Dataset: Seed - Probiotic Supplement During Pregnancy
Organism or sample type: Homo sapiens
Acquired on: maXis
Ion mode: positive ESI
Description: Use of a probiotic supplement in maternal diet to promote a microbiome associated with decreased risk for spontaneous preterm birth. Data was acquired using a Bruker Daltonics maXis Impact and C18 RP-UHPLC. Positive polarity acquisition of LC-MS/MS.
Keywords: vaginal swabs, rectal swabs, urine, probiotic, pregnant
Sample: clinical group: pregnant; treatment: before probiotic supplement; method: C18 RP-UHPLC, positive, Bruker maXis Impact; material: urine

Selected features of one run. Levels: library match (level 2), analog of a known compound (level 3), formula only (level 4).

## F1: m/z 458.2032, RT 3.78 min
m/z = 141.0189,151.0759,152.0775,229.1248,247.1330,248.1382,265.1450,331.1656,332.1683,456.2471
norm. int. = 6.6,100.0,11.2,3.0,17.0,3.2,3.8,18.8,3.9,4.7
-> Ion C21H32NO10+, likely [M+NH4]+ of C21H28O10; structure open. Likely class: Organooxygen compounds.
Possible structures for C21H28O10 [M+NH4]+ (probability): gamma-CEHC glucuronide, Cc1c(OC2OC(C(=O)O)C(O)C(O)C2O)cc2c(c1C)OC(C)(CCC(=O)O)CC2 0.45; other 0.55
Peak formulas, by exact mass: 247.1330 = C15H19O3+; 151.0759 = C9H11O2+; 141.0189 = C6H5O4+

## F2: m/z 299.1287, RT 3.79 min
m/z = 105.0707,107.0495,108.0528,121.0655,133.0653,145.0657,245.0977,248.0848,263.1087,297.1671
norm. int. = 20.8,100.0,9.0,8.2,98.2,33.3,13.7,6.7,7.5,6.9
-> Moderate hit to Enterolactone, O=C1OCC(Cc2cccc(O)c2)C1Cc1cccc(O)c1; C18H18O4 as [M+H]+. The formula is firmer than the structure. Class: Lignans, neolignans and related compounds / Furanoid lignans.
Peak formulas, by exact mass: 263.1087 = C18H15O2+ (2 H2O lost); 245.0977 = C18H13O+ (3 H2O lost); 145.0657 = C10H9O+; 133.0653 = C9H9O+; 121.0655 = C8H9O+; 107.0495 = C7H7O+; 105.0707 = C8H9+

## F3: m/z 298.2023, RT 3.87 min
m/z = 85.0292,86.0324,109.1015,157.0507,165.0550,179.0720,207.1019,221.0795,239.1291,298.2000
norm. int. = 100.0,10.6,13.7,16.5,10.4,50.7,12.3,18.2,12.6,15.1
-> Lipid: CAR 9:2 (C16H27NO4, [M+H]+). The chain is known only by its carbons and double bonds.
Peak formulas, by exact mass: 298.2000 = C16H28NO4+ (precursor); 239.1291 = C13H19O4+ (C3H9N lost); 157.0507 = C7H9O4+; 109.1015 = C8H13+; 85.0292 = C4H5O2+

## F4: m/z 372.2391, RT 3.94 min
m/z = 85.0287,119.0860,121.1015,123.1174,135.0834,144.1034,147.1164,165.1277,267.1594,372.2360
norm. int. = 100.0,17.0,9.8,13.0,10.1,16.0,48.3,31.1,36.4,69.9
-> Level 3: CAR 12:2;O2 | C19H33NO6 | [M+H]+. Only the carbons, unsaturation and extra oxygens of the chain are known.
Peak formulas, by exact mass: 372.2360 = C19H34NO6+ (precursor); 267.1594 = C15H23O4+; 165.1277 = C11H17O+; 147.1164 = C11H15+; 144.1034 = C7H14NO2+; 123.1174 = C9H15+; 121.1015 = C9H13+; 119.0860 = C9H11+; 85.0287 = C4H5O2+

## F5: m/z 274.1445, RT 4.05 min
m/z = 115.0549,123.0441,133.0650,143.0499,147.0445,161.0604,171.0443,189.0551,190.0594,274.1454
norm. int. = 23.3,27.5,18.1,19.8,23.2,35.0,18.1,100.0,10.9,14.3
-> Composition C16H20NO3+; not identified further.
Peak formulas, by exact mass: 274.1454 = C16H20NO3+ (precursor); 189.0551 = C11H9O3+ (C5H11N lost); 171.0443 = C11H7O2+; 161.0604 = C10H9O2+; 147.0445 = C9H7O2+; 143.0499 = C10H7O+; 133.0650 = C9H9O+; 123.0441 = C7H7O2+; 115.0549 = C9H7+

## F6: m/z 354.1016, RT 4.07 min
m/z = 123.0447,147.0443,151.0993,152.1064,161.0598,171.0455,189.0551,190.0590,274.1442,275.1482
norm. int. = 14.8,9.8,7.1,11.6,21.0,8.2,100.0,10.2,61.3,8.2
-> Ion C16H20NO6S+, likely [M+H]+ of C16H19NO6S; structure open.
Possible structures for C16H19NO6S [M+H]+ (probability): O=C(C=CC=Cc1ccc(O)c(OS(=O)(=O)O)c1)N1CCCCC1 (in silico) 0.08; O=C(C=CC=Cc1ccc(OS(=O)(=O)O)c(O)c1)N1CCCCC1 (in silico) 0.07; other 0.85
Peak formulas, by exact mass: 274.1442 = C16H20NO3+ (SO3 lost); 189.0551 = C11H9O3+; 171.0455 = C11H7O2+; 161.0598 = C10H9O2+; 147.0443 = C9H7O2+; 123.0447 = C7H7O2+

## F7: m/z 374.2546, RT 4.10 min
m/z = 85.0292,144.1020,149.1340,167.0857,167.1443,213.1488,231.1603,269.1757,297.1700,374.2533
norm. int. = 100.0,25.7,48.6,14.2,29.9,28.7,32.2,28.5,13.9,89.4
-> Level 3: CAR 12:1;O2 | C19H35NO6 | [M+H]+.
Peak formulas, by exact mass: 374.2533 = C19H36NO6+ (precursor); 297.1700 = C16H25O5+ (C3H11NO lost); 269.1757 = C15H25O4+; 231.1603 = C12H23O4+; 213.1488 = C12H21O3+; 167.1443 = C11H19O+; 167.0857 = C13H11+; 149.1340 = C11H17+; 144.1020 = C7H14NO2+; 85.0292 = C4H5O2+

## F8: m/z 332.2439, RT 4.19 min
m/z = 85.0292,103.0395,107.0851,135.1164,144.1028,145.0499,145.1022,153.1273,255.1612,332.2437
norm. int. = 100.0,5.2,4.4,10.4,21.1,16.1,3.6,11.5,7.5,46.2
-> Level 3: CAR 10:0;O | C17H33NO5 | [M+H]+.
Peak formulas, by exact mass: 332.2437 = C17H34NO5+ (precursor); 153.1273 = C10H17O+; 145.0499 = C6H9O4+; 144.1028 = C7H14NO2+; 135.1164 = C10H15+; 107.0851 = C8H11+; 103.0395 = C4H7O3+; 85.0292 = C4H5O2+

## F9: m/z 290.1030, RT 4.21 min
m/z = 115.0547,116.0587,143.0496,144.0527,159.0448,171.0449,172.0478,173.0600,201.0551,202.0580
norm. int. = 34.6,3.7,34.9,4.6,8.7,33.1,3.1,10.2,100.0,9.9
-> Composition C15H16NO5+; not identified further. Likely class: Carboxylic acids and derivatives.
Peak formulas, by exact mass: 201.0551 = C12H9O3+ (C3H7NO2 lost); 173.0600 = C11H9O2+; 171.0449 = C11H7O2+; 159.0448 = C10H7O2+; 143.0496 = C10H7O+; 115.0547 = C9H7+

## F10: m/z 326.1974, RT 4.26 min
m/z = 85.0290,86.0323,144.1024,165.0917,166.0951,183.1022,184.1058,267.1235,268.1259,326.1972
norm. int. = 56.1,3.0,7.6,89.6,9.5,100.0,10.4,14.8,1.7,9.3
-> Lipid: CAR 10:3;O (C17H27NO5, [M+H]+). The places of the oxygens and of any double bond are not determined.
Peak formulas, by exact mass: 326.1972 = C17H28NO5+ (precursor); 267.1235 = C14H19O5+ (C3H9N lost); 183.1022 = C10H15O3+; 165.0917 = C10H13O2+; 144.1024 = C7H14NO2+; 85.0290 = C4H5O2+

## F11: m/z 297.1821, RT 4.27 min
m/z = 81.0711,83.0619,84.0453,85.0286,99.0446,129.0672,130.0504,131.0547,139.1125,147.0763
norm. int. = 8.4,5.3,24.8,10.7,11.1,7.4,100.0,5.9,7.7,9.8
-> Composition C15H25N2O4+; not identified further. Likely class: Carboxylic acids and derivatives.
Peak formulas, by exact mass: 147.0763 = C5H11N2O3+; 139.1125 = C9H15O+; 130.0504 = C5H8NO3+; 129.0672 = C5H9N2O2+; 99.0446 = C5H7O2+; 85.0286 = C4H5O2+; 84.0453 = C4H6NO+; 81.0711 = C6H9+

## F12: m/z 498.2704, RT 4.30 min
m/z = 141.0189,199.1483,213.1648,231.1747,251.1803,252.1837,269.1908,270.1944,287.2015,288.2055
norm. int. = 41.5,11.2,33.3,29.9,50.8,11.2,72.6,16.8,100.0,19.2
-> Ion C25H40NO9+, likely [M+NH4]+ of C25H36O9; structure open. Likely class: Steroids and steroid derivatives.
Possible structures for C25H36O9 [M+NH4]+ (probability): 11-Oxo-androsterone glucuronide, CC12CC(=O)C3C(CCC4CC(OC5OC(C(=O)O)C(O)C(O)C5O)CCC43C)C1CCC2=O 0.10; other 0.90
Peak formulas, by exact mass: 287.2015 = C19H27O2+; 269.1908 = C19H25O+; 251.1803 = C19H23+; 231.1747 = C16H23O+; 213.1648 = C16H21+; 199.1483 = C15H19+; 141.0189 = C6H5O4+

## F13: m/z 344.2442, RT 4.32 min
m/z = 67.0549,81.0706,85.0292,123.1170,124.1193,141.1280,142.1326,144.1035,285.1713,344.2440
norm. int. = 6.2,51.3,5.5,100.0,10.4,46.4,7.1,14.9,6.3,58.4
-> Composition C18H34NO5+; not identified further.
Peak formulas, by exact mass: 344.2440 = C18H34NO5+ (precursor); 285.1713 = C15H25O5+ (C3H9N lost); 141.1280 = C9H17O+; 123.1170 = C9H15+; 85.0292 = C4H5O2+; 81.0706 = C6H9+; 67.0549 = C5H7+

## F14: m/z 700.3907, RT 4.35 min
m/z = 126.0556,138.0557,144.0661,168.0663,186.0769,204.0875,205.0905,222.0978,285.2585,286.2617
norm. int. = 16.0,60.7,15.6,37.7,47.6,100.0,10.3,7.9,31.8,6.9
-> Composition C35H58NO13+; not identified further. Likely class: Steroids and steroid derivatives.
Peak formulas, by exact mass: 285.2585 = C21H33+; 222.0978 = C8H16NO6+; 204.0875 = C8H14NO5+; 186.0769 = C8H12NO4+; 168.0663 = C8H10NO3+; 144.0661 = C6H10NO3+; 138.0557 = C7H8NO2+; 126.0556 = C6H8NO2+

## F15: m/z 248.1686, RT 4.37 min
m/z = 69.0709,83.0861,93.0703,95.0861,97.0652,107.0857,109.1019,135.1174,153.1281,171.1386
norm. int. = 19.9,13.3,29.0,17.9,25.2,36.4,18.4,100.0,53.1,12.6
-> Composition C12H26NO2S+; not identified further. Another ion of the same compound would help confirm this.
Peak formulas, by exact mass: 171.1386 = C10H19O2+ (C2H7NS lost); 153.1281 = C10H17O+ (C2H9NOS lost); 135.1174 = C10H15+; 109.1019 = C8H13+; 107.0857 = C8H11+; 97.0652 = C6H9O+; 95.0861 = C7H11+; 93.0703 = C7H9+; 83.0861 = C6H11+; 69.0709 = C5H9+

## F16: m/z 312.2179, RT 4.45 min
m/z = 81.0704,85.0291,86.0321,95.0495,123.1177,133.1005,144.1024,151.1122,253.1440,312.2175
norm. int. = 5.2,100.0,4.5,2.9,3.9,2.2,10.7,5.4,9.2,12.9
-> Lipid: CAR 10:2 (C17H29NO4, [M+H]+). The chain is known only by its carbons and double bonds.
Peak formulas, by exact mass: 312.2175 = C17H30NO4+ (precursor); 253.1440 = C14H21O4+ (C3H9N lost); 151.1122 = C10H15O+; 144.1024 = C7H14NO2+; 85.0291 = C4H5O2+; 81.0704 = C6H9+

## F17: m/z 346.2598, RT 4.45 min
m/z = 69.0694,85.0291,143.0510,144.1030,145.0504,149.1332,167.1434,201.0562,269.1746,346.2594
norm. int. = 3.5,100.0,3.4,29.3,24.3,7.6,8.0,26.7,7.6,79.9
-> [M+H]+ of CAR 11:0;O, C18H35NO5 (rule-based lipid annotation). Only the carbons, unsaturation and extra oxygens of the chain are known.
Peak formulas, by exact mass: 346.2594 = C18H36NO5+ (precursor); 269.1746 = C15H25O4+ (C3H11NO lost); 167.1434 = C11H19O+; 149.1332 = C11H17+; 145.0504 = C6H9O4+; 144.1030 = C7H14NO2+; 85.0291 = C4H5O2+

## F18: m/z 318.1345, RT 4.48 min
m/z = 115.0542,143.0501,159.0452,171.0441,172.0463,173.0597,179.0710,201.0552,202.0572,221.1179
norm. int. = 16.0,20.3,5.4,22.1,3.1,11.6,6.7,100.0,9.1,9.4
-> Composition C17H20NO5+; not identified further.
Peak formulas, by exact mass: 221.1179 = C13H17O3+ (C4H3NO2 lost); 201.0552 = C12H9O3+; 179.0710 = C10H11O3+; 173.0597 = C11H9O2+; 171.0441 = C11H7O2+; 159.0452 = C10H7O2+; 143.0501 = C10H7O+; 115.0542 = C9H7+

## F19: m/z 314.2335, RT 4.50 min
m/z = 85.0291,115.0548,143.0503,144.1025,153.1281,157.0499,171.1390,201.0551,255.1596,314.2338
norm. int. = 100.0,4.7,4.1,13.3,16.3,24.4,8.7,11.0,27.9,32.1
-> Fragments are those of a acylcarnitine. Mass fits CAR 10:1, C17H31NO4, as [M+H]+. Double-bond position and branching are not determined.
Peak formulas, by exact mass: 314.2338 = C17H32NO4+ (precursor); 255.1596 = C14H23O4+ (C3H9N lost); 171.1390 = C10H19O2+; 157.0499 = C7H9O4+; 153.1281 = C10H17O+; 144.1025 = C7H14NO2+; 143.0503 = C10H7O+; 115.0548 = C9H7+; 85.0291 = C4H5O2+

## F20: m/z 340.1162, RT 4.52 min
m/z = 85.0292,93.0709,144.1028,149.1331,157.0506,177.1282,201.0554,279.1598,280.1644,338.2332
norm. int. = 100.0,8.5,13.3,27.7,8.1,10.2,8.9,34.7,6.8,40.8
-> Ion C17H19NNaO5+, likely [M+Na]+ of C17H19NO5; structure open. Another ion of the same compound would help confirm this.
Peak formulas, by exact mass: 201.0554 = C12H9O3+; 177.1282 = C12H17O+; 157.0506 = C7H9O4+; 149.1331 = C11H17+; 144.1028 = C7H14NO2+; 93.0709 = C7H9+; 85.0292 = C4H5O2+

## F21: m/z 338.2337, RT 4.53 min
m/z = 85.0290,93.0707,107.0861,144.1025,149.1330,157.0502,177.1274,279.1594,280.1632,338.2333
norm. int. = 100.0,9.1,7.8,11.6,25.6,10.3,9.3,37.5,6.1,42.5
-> CAR 12:3, C19H31NO4, [M+H]+; acylcarnitine by its class-specific fragments.
Peak formulas, by exact mass: 338.2333 = C19H32NO4+ (precursor); 279.1594 = C16H23O4+ (C3H9N lost); 177.1274 = C12H17O+; 157.0502 = C7H9O4+; 149.1330 = C11H17+; 144.1025 = C7H14NO2+; 107.0861 = C8H11+; 93.0707 = C7H9+; 85.0290 = C4H5O2+

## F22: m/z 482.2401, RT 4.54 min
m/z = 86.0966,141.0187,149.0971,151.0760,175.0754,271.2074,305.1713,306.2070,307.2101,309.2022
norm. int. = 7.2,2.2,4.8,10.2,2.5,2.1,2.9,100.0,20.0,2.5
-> Composition C24H36NO9+; not identified further. Another ion of the same compound would help confirm this.
Peak formulas, by exact mass: 306.2070 = C18H28NO3+; 151.0760 = C9H11O2+; 149.0971 = C10H13O+; 86.0966 = C5H12N+

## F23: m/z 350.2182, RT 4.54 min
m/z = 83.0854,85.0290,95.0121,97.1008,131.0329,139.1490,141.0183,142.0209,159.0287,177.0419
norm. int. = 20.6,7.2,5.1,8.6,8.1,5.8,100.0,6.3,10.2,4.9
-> Ion C16H32NO7+, likely [M+NH4]+ of C16H28O7; structure open. Likely class: Organooxygen compounds.
Possible structures for C16H28O7 [M+NH4]+ (probability): CC1CCC(C(C)C)C(OC2OC(C(=O)O)C(O)C(O)C2O)C1 0.27; other 0.73
Peak formulas, by exact mass: 159.0287 = C6H7O5+; 141.0183 = C6H5O4+; 139.1490 = C10H19+; 97.1008 = C7H13+; 95.0121 = C5H3O2+; 85.0290 = C4H5O2+; 83.0854 = C6H11+

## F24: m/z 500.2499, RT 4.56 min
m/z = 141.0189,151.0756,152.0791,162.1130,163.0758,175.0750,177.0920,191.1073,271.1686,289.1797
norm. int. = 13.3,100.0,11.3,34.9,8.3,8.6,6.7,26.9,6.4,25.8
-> Composition C24H38NO10+; not identified further.
Peak formulas, by exact mass: 289.1797 = C18H25O3+; 191.1073 = C12H15O2+; 177.0920 = C11H13O2+; 163.0758 = C10H11O2+; 162.1130 = C7H16NO3+; 151.0756 = C9H11O2+; 141.0189 = C6H5O4+

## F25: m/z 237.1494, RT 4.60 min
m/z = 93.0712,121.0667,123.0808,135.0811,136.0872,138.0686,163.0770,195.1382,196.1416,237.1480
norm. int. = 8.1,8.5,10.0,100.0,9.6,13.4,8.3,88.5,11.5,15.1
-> Composition C14H21O3+; not identified further.
Peak formulas, by exact mass: 237.1480 = C14H21O3+ (precursor); 195.1382 = C12H19O2+ (C2H2O lost); 138.0686 = C8H10O2+•; 135.0811 = C9H11O+; 123.0808 = C8H11O+; 93.0712 = C7H9+

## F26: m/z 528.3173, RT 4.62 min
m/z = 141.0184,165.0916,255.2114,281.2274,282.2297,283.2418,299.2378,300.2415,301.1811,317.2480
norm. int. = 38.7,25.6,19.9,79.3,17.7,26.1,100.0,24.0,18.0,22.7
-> Ion C27H46NO9+, likely [M+NH4]+ of C27H42O9; structure open. Likely class: Steroids and steroid derivatives.
Possible structures for C27H42O9 [M+NH4]+ (probability): 17alpha-hydroxypregnanolone glucuronide, CC(=O)C1(O)CCC2C3CCC4CC(OC5OC(C(=O)O)C(O)C(O)C5O)CCC4(C)C3CCC21C 0.23; other 0.77
Peak formulas, by exact mass: 317.2480 = C21H33O2+; 299.2378 = C21H31O+; 281.2274 = C21H29+; 255.2114 = C19H27+; 165.0916 = C10H13O2+; 141.0184 = C6H5O4+

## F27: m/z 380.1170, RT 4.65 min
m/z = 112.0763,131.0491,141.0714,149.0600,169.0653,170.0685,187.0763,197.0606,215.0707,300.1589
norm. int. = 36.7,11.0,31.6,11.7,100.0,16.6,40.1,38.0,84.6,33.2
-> Ion C18H22NO6S+, likely [M+H]+ of C18H21NO6S; structure open.
Peak formulas, by exact mass: 215.0707 = C13H11O3+; 197.0606 = C13H9O2+; 187.0763 = C12H11O2+; 169.0653 = C12H9O+; 149.0600 = C9H9O2+; 141.0714 = C11H9+; 131.0491 = C9H7O+; 112.0763 = C6H10NO+

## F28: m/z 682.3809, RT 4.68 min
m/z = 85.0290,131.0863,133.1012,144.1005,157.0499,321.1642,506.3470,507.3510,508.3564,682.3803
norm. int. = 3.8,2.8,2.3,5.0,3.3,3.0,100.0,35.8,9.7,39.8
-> No confident match or formula.

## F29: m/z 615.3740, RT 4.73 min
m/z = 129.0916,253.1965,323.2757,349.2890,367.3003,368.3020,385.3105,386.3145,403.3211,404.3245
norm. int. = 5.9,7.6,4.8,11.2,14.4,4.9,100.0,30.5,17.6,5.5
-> Ion C32H55O11+, likely [M+H]+ of C32H54O11; structure open. Likely class: Steroids and steroid derivatives.
Peak formulas, by exact mass: 403.3211 = C26H43O3+; 385.3105 = C26H41O2+; 323.2757 = C24H35+; 253.1965 = C19H25+; 129.0916 = C7H13O2+

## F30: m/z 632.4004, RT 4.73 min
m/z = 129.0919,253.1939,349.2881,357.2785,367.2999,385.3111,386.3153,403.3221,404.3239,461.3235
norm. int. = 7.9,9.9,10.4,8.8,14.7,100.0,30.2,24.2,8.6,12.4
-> No confident match or formula.

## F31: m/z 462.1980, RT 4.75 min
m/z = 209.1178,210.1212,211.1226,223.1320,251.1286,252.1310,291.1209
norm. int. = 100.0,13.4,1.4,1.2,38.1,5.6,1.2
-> Ion C20H32NO11+, likely [M+NH4]+ of C20H28O11; structure open.
Peak formulas, by exact mass: 251.1286 = C14H19O4+; 209.1178 = C12H17O3+

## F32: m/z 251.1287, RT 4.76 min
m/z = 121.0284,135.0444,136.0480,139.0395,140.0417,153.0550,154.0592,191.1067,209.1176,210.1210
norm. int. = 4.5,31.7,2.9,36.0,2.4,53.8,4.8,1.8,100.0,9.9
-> Composition C14H19O4+; not identified further.
Peak formulas, by exact mass: 209.1176 = C12H17O3+ (C2H2O lost); 153.0550 = C8H9O3+ (C6H10O lost); 139.0395 = C7H7O3+; 135.0444 = C8H7O2+; 121.0284 = C7H5O2+

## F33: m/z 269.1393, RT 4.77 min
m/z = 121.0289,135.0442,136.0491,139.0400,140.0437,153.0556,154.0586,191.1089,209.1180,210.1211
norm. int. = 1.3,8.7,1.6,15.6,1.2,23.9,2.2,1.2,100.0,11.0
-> Ion C14H21O5+, likely [M+H]+ of C14H20O5; structure open.
Possible structures for C14H20O5 [M+H]+ (probability): CCCCCc1oc(CCC(=O)O)c(C(=O)O)c1C 0.59; other 0.41
Peak formulas, by exact mass: 209.1180 = C12H17O3+ (C2H4O2 lost); 153.0556 = C8H9O3+; 139.0400 = C7H7O3+; 135.0442 = C8H7O2+

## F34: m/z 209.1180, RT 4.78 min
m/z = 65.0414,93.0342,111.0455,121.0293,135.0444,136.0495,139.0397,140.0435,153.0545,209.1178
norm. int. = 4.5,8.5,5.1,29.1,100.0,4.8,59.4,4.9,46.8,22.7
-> Composition C12H17O3+; not identified further.
Peak formulas, by exact mass: 209.1178 = C12H17O3+ (precursor); 153.0545 = C8H9O3+ (C4H8 lost); 139.0397 = C7H7O3+ (C5H10 lost); 135.0444 = C8H7O2+ (C4H10O lost); 121.0293 = C7H5O2+ (C5H12O lost); 93.0342 = C6H5O+

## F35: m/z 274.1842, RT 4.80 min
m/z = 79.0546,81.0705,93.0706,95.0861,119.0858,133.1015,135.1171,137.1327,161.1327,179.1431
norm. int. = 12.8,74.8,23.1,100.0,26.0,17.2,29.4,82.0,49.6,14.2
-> Tentative composition C14H28NO2S+.
Peak formulas, by exact mass: 179.1431 = C12H19O+ (C2H9NOS lost); 161.1327 = C12H17+; 137.1327 = C10H17+; 135.1171 = C10H15+; 133.1015 = C10H13+; 119.0858 = C9H11+; 95.0861 = C7H11+; 93.0706 = C7H9+; 81.0705 = C6H9+; 79.0546 = C6H7+

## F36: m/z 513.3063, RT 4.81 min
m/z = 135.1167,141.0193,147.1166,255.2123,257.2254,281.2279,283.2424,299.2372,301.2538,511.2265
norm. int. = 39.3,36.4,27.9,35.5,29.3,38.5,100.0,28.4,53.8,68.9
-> Ion C27H45O9+, likely [M+H]+ of C27H44O9; structure open.
Peak formulas, by exact mass: 301.2538 = C21H33O+; 299.2372 = C21H31O+; 283.2424 = C21H31+; 281.2279 = C21H29+; 255.2123 = C19H27+; 147.1166 = C11H15+; 141.0193 = C6H5O4+; 135.1167 = C10H15+

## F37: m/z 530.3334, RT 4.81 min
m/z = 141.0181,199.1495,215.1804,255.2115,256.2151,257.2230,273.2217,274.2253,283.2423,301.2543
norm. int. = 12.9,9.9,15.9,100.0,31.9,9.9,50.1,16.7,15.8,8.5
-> Ion C27H48NO9+, likely [M+NH4]+ of C27H44O9; structure open. Likely class: Steroids and steroid derivatives.
Peak formulas, by exact mass: 301.2543 = C21H33O+; 283.2423 = C21H31+; 273.2217 = C19H29O+; 255.2115 = C19H27+; 215.1804 = C16H23+; 199.1495 = C15H19+; 141.0181 = C6H5O4+

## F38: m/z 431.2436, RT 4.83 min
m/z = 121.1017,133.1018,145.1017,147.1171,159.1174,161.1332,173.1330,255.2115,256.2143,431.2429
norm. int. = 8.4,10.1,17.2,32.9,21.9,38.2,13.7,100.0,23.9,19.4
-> Composition C25H35O6+; not identified further. Likely class: Steroids and steroid derivatives.
Peak formulas, by exact mass: 431.2429 = C25H35O6+ (precursor); 255.2115 = C19H27+; 173.1330 = C13H17+; 161.1332 = C12H17+; 159.1174 = C12H15+; 147.1171 = C11H15+; 145.1017 = C11H13+; 133.1018 = C10H13+; 121.1017 = C9H13+
